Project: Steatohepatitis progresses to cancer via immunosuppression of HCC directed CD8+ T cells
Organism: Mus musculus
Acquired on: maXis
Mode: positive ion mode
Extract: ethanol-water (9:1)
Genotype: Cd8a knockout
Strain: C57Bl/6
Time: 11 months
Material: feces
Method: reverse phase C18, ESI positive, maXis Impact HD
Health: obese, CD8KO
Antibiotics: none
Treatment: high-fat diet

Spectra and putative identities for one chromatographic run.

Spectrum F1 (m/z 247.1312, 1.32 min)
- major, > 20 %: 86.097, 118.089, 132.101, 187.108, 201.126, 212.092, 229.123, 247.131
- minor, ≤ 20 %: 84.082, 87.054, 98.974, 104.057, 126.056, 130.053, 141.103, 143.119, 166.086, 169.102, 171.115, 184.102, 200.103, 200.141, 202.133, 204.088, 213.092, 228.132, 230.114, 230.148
C10H19N2O5+; most likely C10H18N2O5 as [M+H]+. No structure assigned. Likely class: Carboxylic acids and derivatives. Estimated probability 0.94.
Candidates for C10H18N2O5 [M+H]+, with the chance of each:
gamma-glutamylvaline, CC(C)C(NC(=O)CCC(N)C(=O)O)C(=O)O (0.15)
other (0.85)
Peak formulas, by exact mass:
247.131 C10H19N2O5+ (precursor)
212.092 C10H14NO4+
204.088 C8H14NO5+
201.126 C9H17N2O3+
187.108 C8H15N2O3+
171.115 C8H15N2O2+
166.086 C9H12NO2+
143.119 C7H15N2O+
141.103 C7H13N2O+
126.056 C6H8NO2+
86.097 C5H12N+
84.082 C5H10N+

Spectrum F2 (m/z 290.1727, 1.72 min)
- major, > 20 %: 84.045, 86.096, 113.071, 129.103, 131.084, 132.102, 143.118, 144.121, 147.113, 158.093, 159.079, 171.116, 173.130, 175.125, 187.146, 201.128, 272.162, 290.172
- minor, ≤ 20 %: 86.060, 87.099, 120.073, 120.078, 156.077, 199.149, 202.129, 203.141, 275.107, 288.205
C12H24N3O5+; most likely C12H23N3O5 as [M+H]+. No structure assigned. Estimated probability 0.93.
Peak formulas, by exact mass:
290.172 C12H24N3O5+ (precursor)
272.162 C12H22N3O4+
203.141 C9H19N2O3+
187.146 C9H19N2O2+
175.125 C11H15N2+
173.130 C8H17N2O2+
158.093 C6H12N3O2+
156.077 C6H10N3O2+
147.113 C6H15N2O2+
143.118 C7H15N2O+
132.102 C6H14NO2+
129.103 C6H13N2O+
120.078 C3H10N3O2+
113.071 C5H9N2O+
86.096 C5H12N+
86.060 C4H8NO+
84.045 C4H6NO+

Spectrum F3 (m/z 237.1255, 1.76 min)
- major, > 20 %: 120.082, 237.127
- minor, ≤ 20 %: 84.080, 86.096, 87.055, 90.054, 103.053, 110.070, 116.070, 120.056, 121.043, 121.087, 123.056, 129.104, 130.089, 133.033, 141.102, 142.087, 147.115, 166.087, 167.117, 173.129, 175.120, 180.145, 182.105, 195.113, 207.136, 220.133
C12H17N2O3+; most likely C12H16N2O3 as [M+H]+. No structure assigned. Estimated probability 0.95.
Peak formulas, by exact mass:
237.127 C12H17N2O3+ (precursor)
195.113 C10H15N2O2+
166.087 C9H12NO2+
120.082 C8H10N+
116.070 C5H10NO2+
87.055 C3H7N2O+
86.096 C5H12N+
84.080 C5H10N+

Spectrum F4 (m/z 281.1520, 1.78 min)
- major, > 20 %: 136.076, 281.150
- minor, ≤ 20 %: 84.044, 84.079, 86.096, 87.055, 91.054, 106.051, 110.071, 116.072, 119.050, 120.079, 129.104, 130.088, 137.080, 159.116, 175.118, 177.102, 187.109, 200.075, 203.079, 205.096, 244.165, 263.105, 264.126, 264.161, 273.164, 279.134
C14H20N2O4, [M+H]+: Tyrosyl-Valine or an isomer (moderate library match). CC(C)C(NC(=O)C(N)Cc1ccc(O)cc1)C(=O)O.
Peak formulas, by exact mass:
281.150 C14H21N2O4+ (precursor)
264.126 C14H18NO4+
136.076 C8H10NO+
129.104 C6H13N2O+
119.050 C8H7O+
116.072 C5H10NO2+
91.054 C7H7+
86.096 C5H12N+
84.044 C4H6NO+

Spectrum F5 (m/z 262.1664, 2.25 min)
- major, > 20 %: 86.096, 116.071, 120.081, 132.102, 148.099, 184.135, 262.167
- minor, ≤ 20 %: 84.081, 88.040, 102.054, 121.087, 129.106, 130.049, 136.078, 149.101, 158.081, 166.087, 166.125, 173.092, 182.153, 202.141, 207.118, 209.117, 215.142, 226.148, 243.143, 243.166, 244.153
C12H24NO5+; most likely C12H23NO5 as [M+H]+. No structure assigned. Estimated probability 0.95.
Peak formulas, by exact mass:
262.167 C12H24NO5+ (precursor)
209.117 C12H17O3+
184.135 C10H18NO2+
166.125 C10H16NO+
166.087 C9H12NO2+
158.081 C7H12NO3+
132.102 C6H14NO2+
120.081 C8H10N+
116.071 C5H10NO2+
102.054 C4H8NO2+
88.040 C3H6NO2+
86.096 C5H12N+
84.081 C5H10N+

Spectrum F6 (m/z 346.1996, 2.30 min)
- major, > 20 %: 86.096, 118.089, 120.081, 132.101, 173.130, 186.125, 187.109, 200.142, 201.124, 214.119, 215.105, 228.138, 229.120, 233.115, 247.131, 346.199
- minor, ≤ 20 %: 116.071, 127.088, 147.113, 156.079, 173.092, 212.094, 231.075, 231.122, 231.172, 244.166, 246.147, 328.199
C15H28N3O6+; most likely C15H27N3O6 as [M+H]+. No structure assigned. Estimated probability 0.97.
Peak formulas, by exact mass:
346.199 C15H28N3O6+ (precursor)
247.131 C10H19N2O5+
246.147 C10H20N3O4+
244.166 C11H22N3O3+
233.115 C9H17N2O5+
231.172 C11H23N2O3+
229.120 C10H17N2O4+
215.105 C9H15N2O4+
214.119 C9H16N3O3+
212.094 C10H14NO4+
201.124 C9H17N2O3+
187.109 C8H15N2O3+
186.125 C8H16N3O2+
173.130 C8H17N2O2+
173.092 C7H13N2O3+
147.113 C6H15N2O2+
127.088 C6H11N2O+
120.081 C8H10N+
116.071 C5H10NO2+
86.096 C5H12N+

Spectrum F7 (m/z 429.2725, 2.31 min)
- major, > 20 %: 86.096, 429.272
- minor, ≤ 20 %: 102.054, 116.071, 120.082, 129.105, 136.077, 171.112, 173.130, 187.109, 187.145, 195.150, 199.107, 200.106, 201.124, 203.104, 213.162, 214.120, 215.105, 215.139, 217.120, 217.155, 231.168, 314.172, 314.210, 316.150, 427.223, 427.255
Ion formula C20H37N4O6+; adduct and structure open. Estimated probability 0.95.
Peak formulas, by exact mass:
429.272 C20H37N4O6+ (precursor)
316.150 C13H22N3O6+
314.210 C15H28N3O4+
314.172 C14H24N3O5+
217.155 C10H21N2O3+
217.120 C9H17N2O4+
215.139 C10H19N2O3+
215.105 C9H15N2O4+
214.120 C9H16N3O3+
213.162 C11H21N2O2+
203.104 C8H15N2O4+
201.124 C9H17N2O3+
199.107 C9H15N2O3+
195.150 C11H19N2O+
187.145 C9H19N2O2+
187.109 C8H15N2O3+
173.130 C8H17N2O2+
171.112 C8H15N2O2+
136.077 C8H10NO+
120.082 C8H10N+
116.071 C5H10NO2+
86.096 C5H12N+

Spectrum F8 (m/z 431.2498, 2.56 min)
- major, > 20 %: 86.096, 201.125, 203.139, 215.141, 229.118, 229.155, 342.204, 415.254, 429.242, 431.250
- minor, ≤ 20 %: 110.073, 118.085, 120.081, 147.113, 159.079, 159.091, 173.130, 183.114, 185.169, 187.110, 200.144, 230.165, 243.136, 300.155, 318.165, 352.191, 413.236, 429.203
C19H35N4O7+; most likely C19H34N4O7 as [M+H]+. No structure assigned. Estimated probability 0.96.
Peak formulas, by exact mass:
431.250 C19H35N4O7+ (precursor)
352.191 C17H26N3O5+
342.204 C16H28N3O5+
318.165 C13H24N3O6+
300.155 C13H22N3O5+
243.136 C11H19N2O4+
230.165 C14H20N3+
229.155 C11H21N2O3+
229.118 C10H17N2O4+
215.141 C10H19N2O3+
203.139 C9H19N2O3+
201.125 C9H17N2O3+
200.144 C14H18N+
187.110 C8H15N2O3+
183.114 C9H15N2O2+
173.130 C8H17N2O2+
147.113 C6H15N2O2+
120.081 C8H10N+
110.073 C5H8N3+
86.096 C5H12N+

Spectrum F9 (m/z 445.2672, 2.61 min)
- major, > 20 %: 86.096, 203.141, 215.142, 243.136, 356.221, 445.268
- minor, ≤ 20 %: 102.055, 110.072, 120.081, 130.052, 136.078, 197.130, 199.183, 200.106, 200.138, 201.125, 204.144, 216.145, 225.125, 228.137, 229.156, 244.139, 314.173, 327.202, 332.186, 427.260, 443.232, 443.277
C20H37N4O7+; most likely C20H36N4O7 as [M+H]+. No structure assigned. Estimated probability 0.97.
Peak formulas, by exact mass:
445.268 C20H37N4O7+ (precursor)
427.260 C20H35N4O6+
356.221 C17H30N3O5+
314.173 C14H24N3O5+
243.136 C11H19N2O4+
229.156 C11H21N2O3+
225.125 C11H17N2O3+
215.142 C10H19N2O3+
203.141 C9H19N2O3+
201.125 C9H17N2O3+
199.183 C11H23N2O+
197.130 C10H17N2O2+
120.081 C8H10N+
110.072 C5H8N3+
102.055 C4H8NO2+
86.096 C5H12N+

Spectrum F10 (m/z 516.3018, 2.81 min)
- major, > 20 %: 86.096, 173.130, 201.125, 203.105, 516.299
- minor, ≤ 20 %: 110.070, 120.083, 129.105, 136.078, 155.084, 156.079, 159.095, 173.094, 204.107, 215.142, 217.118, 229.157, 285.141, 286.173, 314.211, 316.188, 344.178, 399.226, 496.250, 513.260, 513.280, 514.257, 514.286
C23H42N5O8+; most likely C23H41N5O8 as [M+H]+. No structure assigned. Estimated probability 0.93.
Peak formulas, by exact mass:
399.226 C18H31N4O6+
344.178 C10H26N5O8+
316.188 C14H26N3O5+
286.173 C8H24N5O6+
285.141 C8H21N4O7+
229.157 C11H21N2O3+
217.118 C9H17N2O4+
203.105 C8H15N2O4+
201.125 C9H17N2O3+
173.130 C8H17N2O2+
173.094 C7H13N2O3+
156.079 C6H10N3O2+
136.078 C8H10NO+
120.083 C8H10N+
86.096 C5H12N+

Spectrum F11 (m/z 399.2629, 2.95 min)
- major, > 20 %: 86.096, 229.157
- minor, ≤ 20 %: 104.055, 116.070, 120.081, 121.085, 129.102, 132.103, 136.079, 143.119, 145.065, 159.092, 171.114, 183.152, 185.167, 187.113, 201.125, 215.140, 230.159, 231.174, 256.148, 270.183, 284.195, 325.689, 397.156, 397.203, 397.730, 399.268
C19H35N4O5+; most likely C19H34N4O5 as [M+H]+. No structure assigned. Estimated probability 0.95.
Peak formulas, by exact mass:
270.183 C13H24N3O3+
229.157 C11H21N2O3+
215.140 C10H19N2O3+
201.125 C9H17N2O3+
187.113 C13H15O+
185.167 C10H21N2O+
171.114 C8H15N2O2+
159.092 C10H11N2+
145.065 C10H9O+
143.119 C7H15N2O+
132.103 C6H14NO2+
129.102 C6H13N2O+
120.081 C8H10N+
86.096 C5H12N+

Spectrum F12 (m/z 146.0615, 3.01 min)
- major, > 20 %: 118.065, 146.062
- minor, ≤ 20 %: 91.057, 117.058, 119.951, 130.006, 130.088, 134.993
Ion formula C9H8NO+; adduct and structure open. Estimated probability 1.00.
Peak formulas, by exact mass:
146.062 C9H8NO+ (precursor)
118.065 C8H8N+

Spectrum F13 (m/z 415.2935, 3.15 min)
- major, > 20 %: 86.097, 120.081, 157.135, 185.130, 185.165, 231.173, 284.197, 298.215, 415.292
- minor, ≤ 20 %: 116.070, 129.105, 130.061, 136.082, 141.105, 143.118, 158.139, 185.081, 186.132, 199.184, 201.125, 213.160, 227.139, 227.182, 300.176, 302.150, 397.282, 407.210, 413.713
C20H39N4O5+; most likely C20H38N4O5 as [M+H]+. No structure assigned. Estimated probability 0.95.
Peak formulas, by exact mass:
415.292 C20H39N4O5+ (precursor)
397.282 C20H37N4O4+
298.215 C15H28N3O3+
284.197 C14H26N3O3+
231.173 C11H23N2O3+
227.182 C17H23+
227.139 C11H19N2O3+
213.160 C11H21N2O2+
201.125 C9H17N2O3+
185.165 C10H21N2O+
185.130 C9H17N2O2+
185.081 C9H13O4+
157.135 C8H17N2O+
143.118 C7H15N2O+
130.061 C4H8N3O2+
120.081 C8H10N+
86.097 C5H12N+

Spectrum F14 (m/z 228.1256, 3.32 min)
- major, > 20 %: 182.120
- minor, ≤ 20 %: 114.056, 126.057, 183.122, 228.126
C11H18NO4+; most likely C11H17NO4 as [M+H]+. No structure assigned. Likely class: Carboxylic acids and derivatives. Estimated probability 0.98.
Candidates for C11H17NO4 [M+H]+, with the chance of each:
2-(2,6-dioxopiperidin-1-yl)-4-methylpentanoic acid, CC(C)CC(C(=O)O)N1C(=O)CCCC1=O (0.15)
2-(2,6-dioxopiperidin-1-yl)-3-methylpentanoic acid, CCC(C)C(C(=O)O)N1C(=O)CCCC1=O (0.14)
2-(2,6-dioxopiperidin-1-yl)hexanoic acid, CCCCC(C(=O)O)N1C(=O)CCCC1=O (0.08)
other (0.63)
Peak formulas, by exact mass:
228.126 C11H18NO4+ (precursor)
182.120 C10H16NO2+

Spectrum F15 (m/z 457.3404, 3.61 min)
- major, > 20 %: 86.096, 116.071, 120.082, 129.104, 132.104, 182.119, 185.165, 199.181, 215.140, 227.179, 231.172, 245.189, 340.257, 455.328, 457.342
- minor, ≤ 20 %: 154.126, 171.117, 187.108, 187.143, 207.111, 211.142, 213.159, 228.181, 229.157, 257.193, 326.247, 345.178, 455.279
C23H45N4O5+; most likely C23H44N4O5 as [M+H]+. No structure assigned. Estimated probability 0.94.
Peak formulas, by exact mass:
457.342 C23H45N4O5+ (precursor)
326.247 C17H32N3O3+
245.189 C12H25N2O3+
231.172 C11H23N2O3+
229.157 C11H21N2O3+
227.179 C17H23+
215.140 C10H19N2O3+
211.142 C6H19N4O4+
199.181 C11H23N2O+
187.108 C8H15N2O3+
185.165 C10H21N2O+
182.119 C10H16NO2+
171.117 C13H15+
129.104 C6H13N2O+
120.082 C8H10N+
116.071 C5H10NO2+
86.096 C5H12N+

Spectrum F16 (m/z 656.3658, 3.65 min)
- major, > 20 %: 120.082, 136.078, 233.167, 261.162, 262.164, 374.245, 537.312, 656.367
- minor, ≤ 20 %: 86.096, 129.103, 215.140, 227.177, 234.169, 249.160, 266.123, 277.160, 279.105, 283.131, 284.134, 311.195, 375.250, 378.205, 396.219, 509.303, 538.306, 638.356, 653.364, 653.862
C34H50N5O8+; most likely C34H49N5O8 as [M+H]+. No structure assigned. Estimated probability 0.96.
Candidates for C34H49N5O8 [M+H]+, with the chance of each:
CC(C)CC(NC(=O)C(N)Cc1ccccc1)C(=O)NC(CC(C)C)C(=O)NC(Cc1ccc(O)cc1)C(=O)NC(C(=O)O)C(C)O (in silico) (0.11)
other (0.89)
Peak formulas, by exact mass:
656.367 C34H50N5O8+ (precursor)
638.356 C34H48N5O7+
538.306 C29H40N5O5+
537.312 C30H41N4O5+
396.219 C24H30NO4+
374.245 C21H32N3O3+
311.195 C11H27N4O6+
283.131 C13H19N2O5+
277.160 C20H21O+
261.162 C15H21N2O2+
249.160 C14H21N2O2+
233.167 C14H21N2O+
227.177 C12H23N2O2+
215.140 C10H19N2O3+
136.078 C8H10NO+
129.103 C6H13N2O+
120.082 C8H10N+
86.096 C5H12N+

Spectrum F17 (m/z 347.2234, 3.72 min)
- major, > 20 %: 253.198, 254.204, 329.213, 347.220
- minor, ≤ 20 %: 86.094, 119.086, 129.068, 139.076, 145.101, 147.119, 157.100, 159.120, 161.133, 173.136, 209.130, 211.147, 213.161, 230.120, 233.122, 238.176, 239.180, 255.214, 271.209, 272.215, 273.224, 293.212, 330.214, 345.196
Ion formula C21H31O4+; adduct and structure open. Estimated probability 1.00.
Peak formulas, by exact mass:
347.220 C21H31O4+ (precursor)
329.213 C21H29O3+
293.212 C18H29O3+
273.224 C19H29O+
271.209 C19H27O+
255.214 C19H27+
253.198 C19H25+
239.180 C18H23+
161.133 C12H17+
147.119 C11H15+
145.101 C11H13+
139.076 C8H11O2+
119.086 C9H11+

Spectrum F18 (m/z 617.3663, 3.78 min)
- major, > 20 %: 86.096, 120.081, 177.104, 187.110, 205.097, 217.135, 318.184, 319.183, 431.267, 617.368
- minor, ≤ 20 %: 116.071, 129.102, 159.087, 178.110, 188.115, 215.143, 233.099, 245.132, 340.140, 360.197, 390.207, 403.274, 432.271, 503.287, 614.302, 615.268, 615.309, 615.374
C31H49N6O7+; most likely C31H48N6O7 as [M+H]+. No structure assigned. Likely class: Polypeptides. Estimated probability 0.94.
Peak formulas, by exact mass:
617.368 C31H49N6O7+ (precursor)
503.287 C26H39N4O6+
390.207 C20H28N3O5+
319.183 C21H23N2O+
245.132 C19H17+
217.135 C13H17N2O+
205.097 C11H13N2O2+
187.110 C8H15N2O3+
178.110 C8H12N5+
177.104 C10H13N2O+
159.087 C5H11N4O2+
120.081 C8H10N+
116.071 C5H10NO2+
86.096 C5H12N+

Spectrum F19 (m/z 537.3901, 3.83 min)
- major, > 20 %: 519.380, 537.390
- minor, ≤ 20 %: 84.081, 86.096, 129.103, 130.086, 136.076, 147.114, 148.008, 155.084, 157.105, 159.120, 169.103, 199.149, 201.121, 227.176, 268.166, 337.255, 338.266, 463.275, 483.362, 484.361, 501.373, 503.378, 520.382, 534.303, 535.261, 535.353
Ion formula C30H53N2O6+; adduct and structure open. Estimated probability 0.99.
Peak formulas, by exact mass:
537.390 C30H53N2O6+ (precursor)
519.380 C30H51N2O5+
501.373 C30H49N2O4+
483.362 C30H47N2O3+
227.176 C12H23N2O2+
199.149 C15H19+
169.103 C13H13+
147.114 C6H15N2O2+
136.076 C8H10NO+
130.086 C6H12NO2+
129.103 C6H13N2O+
86.096 C5H12N+
84.081 C5H10N+

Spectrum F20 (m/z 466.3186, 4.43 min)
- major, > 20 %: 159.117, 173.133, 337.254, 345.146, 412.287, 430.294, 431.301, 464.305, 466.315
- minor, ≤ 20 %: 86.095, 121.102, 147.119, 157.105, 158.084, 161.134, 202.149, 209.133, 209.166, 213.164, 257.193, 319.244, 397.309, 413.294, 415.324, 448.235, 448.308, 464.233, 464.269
Ion formula C26H44NO6+; adduct and structure open. Likely class: Steroids and steroid derivatives. Estimated probability 0.99.
Peak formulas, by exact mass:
466.315 C26H44NO6+ (precursor)
448.308 C26H42NO5+
430.294 C26H40NO4+
412.287 C26H38NO3+
337.254 C24H33O+
319.244 C24H31+
257.193 C18H25O+
213.164 C16H21+
209.133 C16H17+
173.133 C13H17+
161.134 C12H17+
159.117 C12H15+
147.119 C11H15+
121.102 C9H13+

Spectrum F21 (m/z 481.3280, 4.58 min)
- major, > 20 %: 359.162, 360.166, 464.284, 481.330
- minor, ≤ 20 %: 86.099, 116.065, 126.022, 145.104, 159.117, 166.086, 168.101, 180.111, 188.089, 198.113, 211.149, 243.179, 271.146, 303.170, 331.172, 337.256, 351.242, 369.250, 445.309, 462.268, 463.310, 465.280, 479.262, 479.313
Unknown.

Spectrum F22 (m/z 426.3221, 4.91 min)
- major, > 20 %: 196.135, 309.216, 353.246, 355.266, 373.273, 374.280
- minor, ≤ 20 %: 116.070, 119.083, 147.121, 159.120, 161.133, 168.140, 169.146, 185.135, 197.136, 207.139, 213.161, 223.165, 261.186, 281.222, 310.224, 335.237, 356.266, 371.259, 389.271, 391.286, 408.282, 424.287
Ion formula C24H44NO5+; adduct and structure open. Estimated probability 0.99.
Peak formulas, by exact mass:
391.286 C24H39O4+
373.273 C24H37O3+
355.266 C24H35O2+
207.139 C13H19O2+
196.135 C11H18NO2+
185.135 C14H17+
168.140 C10H18NO+
161.133 C12H17+
